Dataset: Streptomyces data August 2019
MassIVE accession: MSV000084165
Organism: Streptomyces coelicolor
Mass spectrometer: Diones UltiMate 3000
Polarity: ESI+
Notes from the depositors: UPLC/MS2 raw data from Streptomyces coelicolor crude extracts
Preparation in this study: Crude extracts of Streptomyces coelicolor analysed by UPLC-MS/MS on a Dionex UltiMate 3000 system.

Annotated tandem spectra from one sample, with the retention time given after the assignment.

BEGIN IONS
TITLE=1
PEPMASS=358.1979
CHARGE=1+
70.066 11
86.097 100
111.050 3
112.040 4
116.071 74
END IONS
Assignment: C16H28N3O6+; most likely C16H27N3O6 as [M+H]+. No structure assigned. Class: Carboxylic acids and derivatives. It comes off at 18.3 min.
Peak assignments: 70.066 = C4H8N+; 86.097 = C5H12N+; 116.071 = C5H10NO2+
Ranked candidates for C16H27N3O6 [M+H]+: CCC(C)C(NC(=O)C(CO)NC(C)=O)C(=O)N1CCCC1C(=O)O (in silico), p=12%; other, p=88%

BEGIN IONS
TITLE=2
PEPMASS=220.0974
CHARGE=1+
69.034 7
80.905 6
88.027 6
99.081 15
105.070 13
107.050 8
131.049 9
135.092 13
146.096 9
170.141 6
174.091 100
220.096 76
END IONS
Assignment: The ion is C12H14NO3+. It comes off at 18.9 min.
Peak assignments: 69.034 = C4H5O+; 99.081 = C6H11O+; 105.070 = C8H9+; 107.050 = C7H7O+; 131.049 = C9H7O+; 146.096 = C10H12N+; 174.091 = C11H12NO+; 220.096 = C12H14NO3+ (precursor)

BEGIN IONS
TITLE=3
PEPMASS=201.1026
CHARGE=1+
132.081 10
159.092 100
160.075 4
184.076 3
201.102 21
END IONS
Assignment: The ion is C12H13N2O+. Possibly formed in the source. It comes off at 19.2 min.
Peak assignments: 132.081 = C9H10N+; 159.092 = C10H11N2+; 160.075 = C10H10NO+; 201.102 = C12H13N2O+ (precursor)

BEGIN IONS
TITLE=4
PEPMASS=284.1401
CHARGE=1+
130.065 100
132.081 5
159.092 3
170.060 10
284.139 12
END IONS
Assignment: Level 2: cyclo(L-Trp-L-Pro) | C16H17N3O2 | [M+H]+ | O=C1NC(Cc2c[nH]c3ccccc23)C(=O)N2CCCC12. It comes off at 19.4 min.
Peak assignments: 130.065 = C9H8N+ indolylmethyl (quinolinium); 132.081 = C9H10N+ (*Cc1c[nH]c2ccccc12); 159.092 = C10H11N2+ tryptophan immonium; 170.060 = C11H8NO+; 284.139 = C16H18N3O2+ (precursor)

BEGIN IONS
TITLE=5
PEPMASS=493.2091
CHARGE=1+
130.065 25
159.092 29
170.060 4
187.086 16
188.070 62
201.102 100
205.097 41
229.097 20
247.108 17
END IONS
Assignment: The ion is C26H29N4O6+. Class: Carboxylic acids and derivatives. It comes off at 19.3 min.
Peak assignments: 130.065 = C9H8N+; 159.092 = C10H11N2+; 187.086 = C11H11N2O+; 188.070 = C11H10NO2+; 201.102 = C12H13N2O+; 205.097 = C11H13N2O2+; 229.097 = C13H13N2O2+; 247.108 = C13H15N2O3+
Ranked candidates for C13H14N2O3 [2M+H]+: N-Acetyltryptophan, CC(=O)NC(Cc1c[nH]c2ccccc12)C(=O)O, p=30%; other, p=70%

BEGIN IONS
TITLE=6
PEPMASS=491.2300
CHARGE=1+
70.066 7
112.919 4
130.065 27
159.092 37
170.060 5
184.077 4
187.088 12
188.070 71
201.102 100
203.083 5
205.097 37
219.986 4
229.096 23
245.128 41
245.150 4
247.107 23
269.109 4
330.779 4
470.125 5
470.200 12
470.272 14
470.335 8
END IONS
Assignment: C27H31N4O5+; most likely C27H30N4O5 as [M+H]+. No structure assigned. Class: Carboxylic acids and derivatives. It comes off at 19.2 min.
Peak assignments: 70.066 = C4H8N+; 130.065 = C9H8N+; 159.092 = C10H11N2+; 170.060 = C11H8NO+; 187.088 = C11H11N2O+; 188.070 = C11H10NO2+; 201.102 = C12H13N2O+; 205.097 = C11H13N2O2+; 229.096 = C13H13N2O2+; 245.128 = C14H17N2O2+; 245.150 = C11H21N2O4+; 247.107 = C13H15N2O3+

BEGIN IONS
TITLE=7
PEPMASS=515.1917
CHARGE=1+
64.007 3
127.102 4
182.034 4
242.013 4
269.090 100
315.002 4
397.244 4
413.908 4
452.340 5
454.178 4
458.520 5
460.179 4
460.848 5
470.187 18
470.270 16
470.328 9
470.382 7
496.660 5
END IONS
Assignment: The ion is C26H28N4NaO6+. This ion alone may not settle the call. It comes off at 19.1 min.
Peak assignments: 269.090 = C13H14N2NaO3+
